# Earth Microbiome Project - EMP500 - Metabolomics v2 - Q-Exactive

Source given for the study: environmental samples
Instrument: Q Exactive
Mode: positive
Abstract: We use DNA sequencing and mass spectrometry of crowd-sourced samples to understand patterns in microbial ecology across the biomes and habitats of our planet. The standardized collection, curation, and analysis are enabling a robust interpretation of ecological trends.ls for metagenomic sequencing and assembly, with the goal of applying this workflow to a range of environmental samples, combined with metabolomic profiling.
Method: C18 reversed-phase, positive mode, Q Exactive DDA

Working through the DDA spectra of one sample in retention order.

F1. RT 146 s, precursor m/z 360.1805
+++, >40%: m/z 146.1175 [C7H16NO2+], 260.1493 [C12H22NO5+ loss of C8H4]
++, 10-40%: m/z 102.0914 [C5H12NO+], 106.0862 [C4H12NO2+], 123.1166 [C9H15+], 159.0655 [C7H11O4+], 220.1179 [C9H18NO5+ loss of C11H8]
+, <10%: m/z 65.8808, 72.0811 [C4H10N+], 81.0699 [C6H9+], 84.0808 [C5H10N+], 86.0960 [C5H12N+], 205.2226
Best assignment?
Best ion formula, uncertain: C20H26NO5+. Confidence 0.79.

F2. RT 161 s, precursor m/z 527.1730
+++, >40%: m/z 317.0840 [C11H18NaO9+], 527.1730 [C22H32NaO13+ (precursor)]
++, 10-40%: m/z 233.0783 [C11H14NaO4+]
+, <10%: m/z 76.9557, 125.1443, 130.9371, 229.0683 [C8H14NaO6+], 395.1306 [C17H24NaO9+ loss of C5H8O4], 519.9993
Annotation?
Likely formula C22H32O13 ([M+Na]+, ion C22H32NaO13+). Likely class: Organooxygen compounds. Confidence 0.98.
Structure candidates for C22H32O13 [M+Na]+, most likely first: 0.15 CCC(=O)c1cc(OC)c(OC2OC(COC3OCC(O)(CO)C3O)C(O)C(O)C2O)c(OC)c1 (in silico); 0.04 COc1cc(C=CCO)cc(OC)c1OC1OC(COC2OCC(O)(CO)C2O)C(O)C(O)C1O; 0.03 CCC(=O)c1cc(OC)c(OC2OC(COC3(O)COCC3(O)CO)C(O)C(O)C2O)c(OC)c1 (in silico); 0.78 not listed

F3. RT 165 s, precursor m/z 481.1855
+++, >40%: m/z 137.0596 [C8H9O2+]
++, 10-40%: m/z 265.0866 [C17H13O3+], 297.1123 [C18H17O4+ loss of C9H12O4], 315.1229 [C18H19O5+ loss of C9H10O3]
+, <10%: m/z 161.0601, 163.0756, 167.0700 [C9H11O3+], 177.8054, 221.0594, 225.0901, 253.0849, 267.1010, 271.0958, 285.1117 [C17H17O4+ loss of C10H12O4]
What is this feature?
Best ion formula, uncertain: C27H29O8+. Confidence 0.86.

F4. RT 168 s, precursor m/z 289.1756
+++, >40%: m/z 289.1755 [C13H25N2O5+ (precursor)]
++, 10-40%: m/z 86.0601 [C4H8NO+], 112.0755 [C6H10NO+ loss of C7H15NO4], 114.0549 [C5H8NO2+ loss of C8H17NO3], 130.0862 [C6H12NO2+ loss of C7H13NO3]
+, <10%: m/z 71.0858 [C5H11+], 85.0396 [C3H5N2O+], 87.0440 [C4H7O2+], 98.0599 [C5H8NO+ loss of C8H17NO4], 99.0803 [C6H11O+ loss of C7H14N2O4], 145.0491 [C6H9O4+ loss of C7H16N2O], 147.0764 [C5H11N2O3+ loss of C8H14O2], 171.0764 [C7H11N2O3+ loss of C6H14O2], 228.1589 [C12H22NO3+ loss of CH3NO2]
Best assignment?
Ion formula C13H25N2O5+; adduct and structure open. Likely class: Carboxylic acids and derivatives. Confidence 0.93.

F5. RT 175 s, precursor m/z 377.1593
+++, >40%: m/z 151.0390 [C8H7O3+], 163.0752 [C10H11O2+]
++, 10-40%: m/z 107.0490 [C7H7O+], 137.0597 [C8H9O2+], 149.0594 [C9H9O2+], 161.0595 [C10H9O2+], 178.0622 [C10H10O3+•], 181.0857 [C10H13O3+ loss of C10H12O4], 189.0910 [C12H13O2+ loss of C8H12O5], 195.0645 [C10H11O4+ loss of C10H14O3], 196.0725 [C10H12O4+•]
+, <10%: m/z 103.0539 [C8H7+], 135.0802 [C9H11O+], 153.0545 [C8H9O3+]
Best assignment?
Ion formula C20H25O7+; adduct and structure open. Confidence 1.00.

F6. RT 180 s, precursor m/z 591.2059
+++, >40%: m/z 234.0862 [C11H15NaO4+•]
++, 10-40%: m/z 181.0496 [C9H9O4+], 429.1502 [C21H26NaO8+ loss of C6H10O5]
+, <10%: m/z 118.0593, 217.0477 [C10H10NaO4+], 219.0628 [C10H12NaO4+], 233.1177 [C14H17O3+], 234.0627, 235.0936 [C11H16NaO4+], 363.1042 [C16H20NaO8+], 377.2331, 379.0998, 518.5801, 591.2085 [C27H36NaO13+ (precursor)]
Which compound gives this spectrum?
Likely formula C27H36O13 ([M+Na]+, ion C27H36NaO13+). Confidence 0.95.
Structure candidates for C27H36O13 [M+Na]+, most likely first: 0.19 COc1cc(C(=O)C(CO)Oc2c(OC)cc(CCCO)cc2OC)ccc1OC1OC(CO)C(O)C(O)C1O (in silico); 0.81 not listed

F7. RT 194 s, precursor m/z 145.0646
+++, >40%: m/z 117.0697 [C9H9+ loss of CO], 145.0646 [C10H9O+ (precursor)]
++, 10-40%: m/z 115.0541 [C9H7+ loss of CH2O], 122.0191
+, <10%: m/z 91.0541 [C7H7+ loss of C3H2O], 97.0076, 102.0463, 103.0543 [C8H7+ loss of C2H2O], 105.0697, 117.0333, 121.9664, 127.0542, 130.0412 [C9H6O+•], 130.0778
Which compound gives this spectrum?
Ion formula C10H9O+; adduct and structure open. Confidence 1.00.

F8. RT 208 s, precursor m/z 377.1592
+++, >40%: m/z 151.0389 [C8H7O3+], 163.0752 [C10H11O2+]
++, 10-40%: m/z 107.0491 [C7H7O+], 137.0596 [C8H9O2+], 149.0596 [C9H9O2+], 161.0596 [C10H9O2+], 178.0623 [C10H10O3+•], 181.0857 [C10H13O3+ loss of C10H12O4], 196.0727 [C10H12O4+•]
+, <10%: m/z 103.0541 [C8H7+], 135.0802 [C9H11O+], 153.0545 [C8H9O3+], 189.0907 [C12H13O2+ loss of C8H12O5], 195.0650 [C10H11O4+ loss of C10H14O3]
Identity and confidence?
Ion formula C20H25O7+; adduct and structure open. Confidence 1.00.

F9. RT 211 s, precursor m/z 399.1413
+++, >40%: m/z 204.0757 [C10H13NaO3+•], 399.1412 [C20H24NaO7+ (precursor)]
++, 10-40%: m/z 369.1302 [C19H22NaO6+ loss of CH2O]
+, <10%: m/z 159.0413 [C8H8NaO2+], 187.0364 [C9H8NaO3+], 189.0517 [C9H10NaO3+], 201.0525 [C10H10NaO3+ loss of C10H14O4], 205.0815, 217.0813, 218.0545, 271.1723, 368.7610, 381.1314 [C20H22NaO6+ loss of H2O], 390.3093
What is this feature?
Likely formula C20H24O7 ([M+Na]+, ion C20H24NaO7+). Confidence 0.99.
Structure candidates for C20H24O7 [M+Na]+, most likely first: 0.21 COc1cc(C(=O)C(CO)Oc2ccc(CCCO)cc2OC)ccc1O (in silico); 0.79 not listed

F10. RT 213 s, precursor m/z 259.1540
+++, >40%: m/z 121.1011 [C9H13+ loss of C4H10O5], 139.1116 [C9H15O+ loss of C4H8O4], 203.1275 [C10H19O4+ loss of C3H4O], 259.1529 [C13H23O5+ (precursor)]
++, 10-40%: m/z 57.0339 [C3H5O+], 69.0702 [C5H9+ loss of C8H14O5], 81.0699 [C6H9+ loss of C7H14O5], 93.0698 [C7H9+ loss of C6H14O5], 95.0855 [C7H11+ loss of C6H12O5], 97.0648 [C6H9O+ loss of C7H14O4], 97.1011 [C7H13+ loss of C6H10O5], 111.1165 [C8H15+ loss of C5H8O5], 185.1174 [C10H17O3+ loss of C3H6O2]
+, <10%: m/z 149.0960 [C10H13O+ loss of C3H10O4]
Annotation?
Best ion formula, uncertain: C13H23O5+. Confidence 0.88.
Structure candidates for C13H22O5 [M+H]+, most likely first: 0.25 10-(oxiran-2-ylmethoxy)-10-oxodecanoic acid, O=C(O)CCCCCCCCC(=O)OCC1CO1; 0.75 not listed

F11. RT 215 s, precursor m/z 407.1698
+++, >40%: m/z 193.0858 [C11H13O3+], 211.0964 [C11H15O4+ loss of C10H12O4]
++, 10-40%: m/z 167.0701 [C9H11O3+]
+, <10%: m/z 105.0698 [C8H9+], 133.0647 [C9H9O+], 137.0597 [C8H9O2+], 150.0676, 151.0389 [C8H7O3+], 151.0754, 161.0594, 165.0910 [C10H13O2+], 178.0625, 179.0704, 205.0860
Identity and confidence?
Likely formula C21H26O8 ([M+H]+, ion C21H27O8+). Confidence 0.96.

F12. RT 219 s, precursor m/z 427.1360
+++, >40%: m/z 217.0473 [C10H10NaO4+], 427.1361 [C21H24NaO8+ (precursor)]
++, 10-40%: m/z 232.0699 [C11H13NaO4+•]
+, <10%: m/z 69.9874, 122.9307, 167.0700 [C9H11O3+], 233.0784 [C11H14NaO4+ loss of C10H10O4]
Which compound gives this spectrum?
Ion formula C21H24NaO8+; adduct and structure open. Confidence 0.95.
Structure candidates for C21H24O8 [M+Na]+, most likely first: 0.17 Nitidanin, COc1cc(C2Oc3cc(C=CCO)cc(OC)c3OC2CO)cc(OC)c1O; 0.83 not listed

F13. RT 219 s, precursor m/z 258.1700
+++, >40%: m/z 86.0601 [C4H8NO+ loss of C9H16O3], 95.0855 [C7H11+ loss of C6H13NO4], 155.1066 [C9H15O2+ loss of C4H9NO2]
++, 10-40%: m/z 104.0706 [C4H10NO2+ loss of C9H14O2], 109.1011 [C8H13+ loss of C5H11NO4], 119.0854 [C9H11+ loss of C4H13NO4], 137.0960 [C9H13O+ loss of C4H11NO3]
+, <10%: m/z 67.0546 [C5H7+ loss of C8H17NO4], 85.0285 [C4H5O2+ loss of C9H19NO2], 87.0441 [C4H7O2+ loss of C9H17NO2], 93.0699 [C7H9+ loss of C6H15NO4], 113.0595, 240.1592 [C13H22NO3+ loss of H2O], 258.1698 [C13H24NO4+ (precursor)]
Best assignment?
Likely formula C13H23NO4 ([M+H]+, ion C13H24NO4+). Confidence 0.88.

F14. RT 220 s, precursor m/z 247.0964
+++, >40%: m/z 124.0869, 159.0803 [C11H11O+ loss of C3H4O3], 176.0830 [C11H12O2+•], 187.0753 [C12H11O2+ loss of C2H4O2], 191.1065 [C12H15O2+ loss of C2O2], 247.0962 [C14H15O4+ (precursor)]
++, 10-40%: m/z 161.0595 [C10H9O2+ loss of C4H6O2], 161.0960 [C11H13O+ loss of C3H2O3], 175.0752 [C11H11O2+ loss of C3H4O2], 187.1114, 190.0623 [C11H10O3+•], 191.0700 [C11H11O3+ loss of C3H4O], 219.1014 [C13H15O3+ loss of CO], 229.1223
What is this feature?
Ion formula C14H15O4+; adduct and structure open. Confidence 0.99.

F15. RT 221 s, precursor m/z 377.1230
+++, >40%: m/z 151.0389 [C8H7O3+], 178.0622 [C10H10O3+•]
++, 10-40%: m/z 153.0544 [C8H9O3+], 181.0493 [C9H9O4+ loss of C10H12O4], 196.0728 [C10H12O4+•]
+, <10%: m/z 71.0130 [C3H3O2+], 107.0489 [C7H7O+], 125.0595 [C7H9O2+], 147.0439 [C9H7O2+], 149.0595 [C9H9O2+], 167.0699 [C9H11O3+], 177.0551 [C10H9O3+], 179.0702 [C10H11O3+ loss of C9H10O5], 195.0650 [C10H11O4+ loss of C9H10O4]
Identity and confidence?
Likely formula C19H20O8 ([M+H]+, ion C19H21O8+). Confidence 0.82.

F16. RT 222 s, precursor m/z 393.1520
+++, >40%: m/z 393.1513 [C18H26NaO8+ (precursor)]
++, 10-40%: m/z 129.0520 [C4H10NaO3+], 277.0678 [C12H14NaO6+ loss of C6H12O2]
+, <10%: m/z 99.0435 [C5H7O2+], 109.1016 [C8H13+], 125.0959 [C8H13O+], 133.1017 [C10H13+], 195.0389, 205.1226 [C13H17O2+ loss of C5H9NaO6], 251.1248 [C12H20NaO4+ loss of C6H6O4], 262.1546, 287.8297, 335.1819, 375.2137
Identity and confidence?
Likely formula C18H26O8 ([M+Na]+, ion C18H26NaO8+). Likely class: Benzene and substituted derivatives. Confidence 0.93.
Structure candidates for C18H26O8 [M+Na]+, most likely first: 0.18 CCOCCOCCOC(=O)c1ccccc1C(=O)OCCOCCO (in silico); 0.82 not listed

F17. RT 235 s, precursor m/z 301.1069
+++, >40%: m/z 124.0518 [C7H8O2+•], 301.1067 [C17H17O5+ (precursor)]
++, 10-40%: m/z 95.0488 [C6H7O+], 123.0439 [C7H7O2+ loss of C10H10O3], 149.0595 [C9H9O2+ loss of C8H8O3], 177.0538 [C10H9O3+ loss of C7H8O2], 181.0642 [C13H9O+ loss of C4H8O4], 195.0803 [C14H11O+ loss of C3H6O4], 213.0903 [C14H13O2+ loss of C3H4O3], 223.0750 [C15H11O2+ loss of C2H6O3], 241.0859 [C15H13O3+ loss of C2H4O2], 268.0727 [C16H12O4+•], 269.0805 [C16H13O4+ loss of CH4O], 283.0956 [C17H15O4+ loss of H2O]
What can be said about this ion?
Likely formula C17H16O5 ([M+H]+, ion C17H17O5+). Confidence 0.86.
Structure candidates for C17H16O5 [M+H]+, most likely first: 0.42 COc1cc(C=C(C=O)Oc2ccccc2OC)ccc1O; 0.03 2,3-bis(4-hydroxy-3-methoxyphenyl)prop-2-enal, COc1cc(C=C(C=O)c2ccc(O)c(OC)c2)ccc1O; 0.55 not listed

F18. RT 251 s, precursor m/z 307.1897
+++, >40%: m/z 307.1873 [C18H27O4+ (precursor)]
++, 10-40%: m/z 151.0751 [C9H11O2+ loss of C9H16O2], 289.1800 [C18H25O3+ loss of H2O]
+, <10%: m/z 81.0700 [C6H9+], 95.0854 [C7H11+], 107.0854 [C8H11+], 109.0648 [C7H9O+ loss of C11H18O3], 119.0852 [C9H11+ loss of C9H16O4], 123.0806 [C8H11O+ loss of C10H16O3], 135.0799 [C9H11O+ loss of C9H16O3], 137.0958 [C9H13O+ loss of C9H14O3], 145.1011 [C11H13+ loss of C7H14O4], 161.0963 [C11H13O+ loss of C7H14O3], 191.1055
What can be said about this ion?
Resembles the [M+H-2H2O]+ spectrum of Dihydroartemisinin (CC1CCC2C(C)C(O)OC3OC4(C)CCC1C32OO4, m/z 249.1485); the precursor differs by +C3H6O. (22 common, 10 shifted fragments) Ion formula C18H27O4+. Treat the relationship as a lead only.

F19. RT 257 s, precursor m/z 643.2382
+++, >40%: m/z 167.0702 [C9H11O3+], 181.0495 [C9H9O4+], 191.0700 [C11H11O3+]
++, 10-40%: m/z 173.0593 [C11H9O2+], 193.0497 [C10H9O4+], 205.0855 [C12H13O3+], 233.0801 [C13H13O4+], 417.1535 [C22H25O8+]
+, <10%: m/z 203.0708 [C12H11O3+], 225.0757 [C11H13O5+], 235.0966 [C13H15O4+], 263.0910 [C14H15O5+], 293.7943, 387.1421
Which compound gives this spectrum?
Likely formula C33H38O13 ([M+H]+, ion C33H39O13+). Confidence 0.90.

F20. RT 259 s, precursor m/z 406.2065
+++, >40%: m/z 149.0961 [C10H13O+]
++, 10-40%: m/z 107.0855 [C8H11+], 131.0855 [C10H11+], 167.1062 [C10H15O2+], 209.1167 [C12H17O3+ loss of C6H15NO6], 269.1380 [C14H21O5+ loss of C4H11NO4]
+, <10%: m/z 79.0546 [C6H7+], 93.0695 [C7H9+], 95.0494 [C6H7O+], 105.0699 [C8H9+], 107.1138, 109.0649 [C7H9O+], 205.9395
Which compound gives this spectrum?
Likely formula C18H28O9 ([M+NH4]+, ion C18H32NO9+). Confidence 0.98.
Structure candidates for C18H28O9 [M+NH4]+, most likely first: 0.11 CC(=O)OCC(OC(C)=O)C1(C)CCC(C(C)(COC(C)=O)OC(C)=O)O1; 0.89 not listed

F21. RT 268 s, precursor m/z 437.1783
+++, >40%: m/z 377.1572 [C18H26NaO7+ loss of C2H4O2], 437.1757 [C20H30NaO9+ (precursor)]
++, 10-40%: m/z 117.0698 [C9H9+], 175.1116 [C12H15O+], 317.1350 [C16H22NaO5+ loss of C4H8O4]
+, <10%: m/z 91.0543 [C7H7+], 95.0491 [C6H7O+], 105.0699 [C8H9+], 131.0852 [C10H11+], 133.1008 [C10H13+], 157.1006 [C12H13+], 257.1139 [C14H18NaO3+ loss of C6H12O6], 391.1755, 419.2783
What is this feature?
Likely formula C20H30O9 ([M+Na]+, ion C20H30NaO9+). Confidence 0.96.

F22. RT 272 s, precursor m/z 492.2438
+++, >40%: m/z 117.0699 [C9H9+], 131.0855 [C10H11+], 175.1116 [C12H15O+]
++, 10-40%: m/z 91.0543 [C7H7+], 95.0491 [C6H7O+], 105.0699 [C8H9+], 129.0698 [C10H9+], 133.1013 [C10H13+], 157.1011 [C12H13+], 235.1326 [C14H19O3+]
+, <10%: m/z 119.0857 [C9H11+], 142.0776, 193.1220 [C12H17O2+], 295.1539 [C16H23O5+ loss of C6H15NO6]
Best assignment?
Likely formula C22H34O11 ([M+NH4]+, ion C22H38NO11+). Confidence 0.89.

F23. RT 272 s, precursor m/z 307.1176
+++, >40%: m/z 105.0335 [C7H5O+], 149.0598 [C9H9O2+ loss of C7H10O4]
+, <10%: m/z 93.0699, 95.0857, 105.0697, 109.0648, 121.0647, 123.0804 [C8H11O+ loss of C8H8O5], 135.0806 [C9H11O+ loss of C7H8O5], 137.0959, 161.0958 [C11H13O+ loss of C5H6O5], 163.1122, 271.1693, 289.1795
Annotation?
Ion formula C16H19O6+; adduct and structure open. Confidence 0.99.

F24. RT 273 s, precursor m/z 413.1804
+++, >40%: m/z 149.0597 [C9H9O2+]
++, 10-40%: m/z 89.0595 [C4H9O2+], 105.0333 [C7H5O+]
+, <10%: m/z 55.0547 [C4H7+], 81.0701 [C6H9+], 83.0855, 95.0854 [C7H11+], 97.1008, 111.0806, 113.0599 [C6H9O2+], 115.0390 [C5H7O3+], 123.0802 [C8H11O+], 193.0860 [C11H13O3+], 247.1176 [C11H19O6+ loss of C9H10O3]
Identity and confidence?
Likely formula C20H28O9 ([M+H]+, ion C20H29O9+). Likely class: Benzene and substituted derivatives. Confidence 0.81.

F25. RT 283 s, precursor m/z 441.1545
+++, >40%: m/z 352.1307 [C21H20O5+•]
++, 10-40%: m/z 95.0491 [C6H7O+], 117.0698 [C9H9+], 143.0856 [C11H11+], 151.0754 [C9H11O2+], 175.0748 [C11H11O2+], 201.1275 [C14H17O+], 319.0956 [C20H15O4+ loss of C4H10O4], 321.1119 [C20H17O4+ loss of C4H8O4], 322.1207 [C20H18O4+•], 334.1208 [C21H18O4+•], 337.1066 [C20H17O5+ loss of C4H8O3], 373.1962, 405.1329 [C24H21O6+ loss of 2 H2O]
Identity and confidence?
Best ion formula, uncertain: C24H25O8+. Confidence 0.53.

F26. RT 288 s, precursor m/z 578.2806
+++, >40%: m/z 95.0491 [C6H7O+], 143.0855 [C11H11+], 201.1273 [C14H17O+]
++, 10-40%: m/z 81.0700 [C6H9+], 91.0542 [C7H7+], 117.0697 [C9H9+], 129.0696 [C10H9+], 131.0854 [C10H11+], 157.1015 [C12H13+], 159.1167 [C12H15+], 183.1168 [C14H15+], 261.1487 [C16H21O3+]
+, <10%: m/z 105.0699 [C8H9+], 155.0855 [C12H11+]
Annotation?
Likely formula C26H40O13 ([M+NH4]+, ion C26H44NO13+). Confidence 0.94.

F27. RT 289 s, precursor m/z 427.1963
+++, >40%: m/z 149.0597 [C9H9O2+]
++, 10-40%: m/z 59.0496 [C3H7O+], 105.0335 [C7H5O+], 159.0651 [C7H11O4+], 163.0753 [C10H11O2+]
+, <10%: m/z 89.0596 [C4H9O2+], 95.0858 [C7H11+], 97.1013 [C7H13+], 101.0232 [C4H5O3+], 109.1010 [C8H13+], 125.0960 [C8H13O+], 137.0958 [C9H13O+], 145.0495 [C6H9O4+], 193.0858 [C11H13O3+]
What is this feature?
Best ion formula, uncertain: C21H31O9+. This ion alone may not settle the call. Confidence 0.55.

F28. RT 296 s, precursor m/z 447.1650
+++, >40%: m/z 149.0234 [C8H5O3+], 149.0597 [C9H9O2+]
++, 10-40%: m/z 89.0597 [C4H9O2+], 105.0336 [C7H5O+], 193.0856 [C11H13O3+]
+, <10%: m/z 93.0701, 95.0854, 105.0701, 133.1008, 150.0628, 193.0499
Annotation?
Best ion formula, uncertain: C23H27O9+. Confidence 0.90.

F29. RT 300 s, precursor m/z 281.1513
+++, >40%: m/z 127.0154 [C7H4NaO+ loss of C10H18O]
++, 10-40%: m/z 137.0000, 169.0262 [C9H6NaO2+ loss of C8H16], 183.0780 [C11H12NaO+ loss of C6H10O]
+, <10%: m/z 81.0701 [C6H9+], 83.0856, 93.0696 [C7H9+ loss of C10H13NaO2], 95.0856 [C7H11+ loss of C10H11NaO2], 99.0802, 107.0858, 109.0051, 125.0962, 225.0893, 239.1408 [C15H20NaO+ loss of C2H2O]
Best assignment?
Ion formula C17H22NaO2+; adduct and structure open. This ion alone may not settle the call. Confidence 0.94.

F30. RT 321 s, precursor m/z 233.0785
+++, >40%: m/z 233.0783 [C11H14NaO4+ (precursor)]
++, 10-40%: m/z 81.0700 [C6H9+ loss of C5H5NaO4], 93.0698 [C7H9+ loss of C4H5NaO4], 95.0856 [C7H11+ loss of C4H3NaO4], 121.1013 [C9H13+ loss of C2HNaO4], 135.1168
+, <10%: m/z 67.0546 [C5H7+ loss of C6H7NaO4], 79.0543 [C6H7+ loss of C5H7NaO4], 107.0853 [C8H11+ loss of C3H3NaO4], 109.1010 [C8H13+ loss of C3HNaO4], 119.0855 [C9H11+ loss of C2H3NaO4], 145.1006, 149.1324, 215.1789
Best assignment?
Likely formula C11H14O4 ([M+Na]+, ion C11H14NaO4+). Confidence 0.92.

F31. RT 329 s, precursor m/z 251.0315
+++, >40%: m/z 125.0597 [C7H9O2+ loss of CH3O5P]
++, 10-40%: m/z 153.0547 [C8H9O3+ loss of H3PO4], 251.0314 [C8H12O7P+ (precursor)]
+, <10%: m/z 67.0545, 81.0700, 95.0855, 110.0364, 111.0440, 139.0390 [C7H7O3+ loss of CH5O4P], 156.0418, 171.0648 [C8H11O4+ loss of HPO3], 217.9974, 219.0056, 233.0206
What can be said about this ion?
Likely formula C8H11O7P ([M+H]+, ion C8H12O7P+). Likely class: Organic phosphoric acids and derivatives. Confidence 0.99.

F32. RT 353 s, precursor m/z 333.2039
+++, >40%: m/z 333.2039 [C18H30NaO4+ (precursor)]
++, 10-40%: m/z 105.0336 [C7H5O+], 149.0598 [C9H9O2+ loss of C9H21NaO2]
+, <10%: m/z 67.0546 [C5H7+], 69.0702 [C5H9+], 81.0701 [C6H9+], 95.0856 [C7H11+], 109.1009 [C8H13+], 121.1019 [C9H13+], 150.0626, 197.0114, 215.0222, 256.1152, 267.0535
What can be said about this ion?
Ion formula C18H30NaO4+; adduct and structure open. Likely class: Fatty Acyls. This ion alone may not settle the call. Confidence 0.94.

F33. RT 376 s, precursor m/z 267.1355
+++, >40%: m/z 98.9841 [H4O4P+ loss of C11H20O], 136.9998 [C3H6O4P+ loss of C8H18O]
++, 10-40%: m/z 155.0103 [C3H8O5P+ loss of C8H16], 211.0731 [C7H16O5P+ loss of C4H8]
+, <10%: m/z 57.0704 [C4H9+], 67.0546, 71.0858 [C5H11+ loss of C6H13O5P], 81.0701 [C6H9+ loss of C5H15O5P], 95.0855 [C7H11+ loss of C4H13O5P], 109.0049 [C2H6O3P+ loss of C9H18O2], 109.1011, 116.9949, 155.0465 [C4H12O4P+ loss of C7H12O], 155.1432
Which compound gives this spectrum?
Likely formula C11H23O5P ([M+H]+, ion C11H24O5P+). Likely class: Organic phosphonic acids and derivatives. Confidence 0.97.
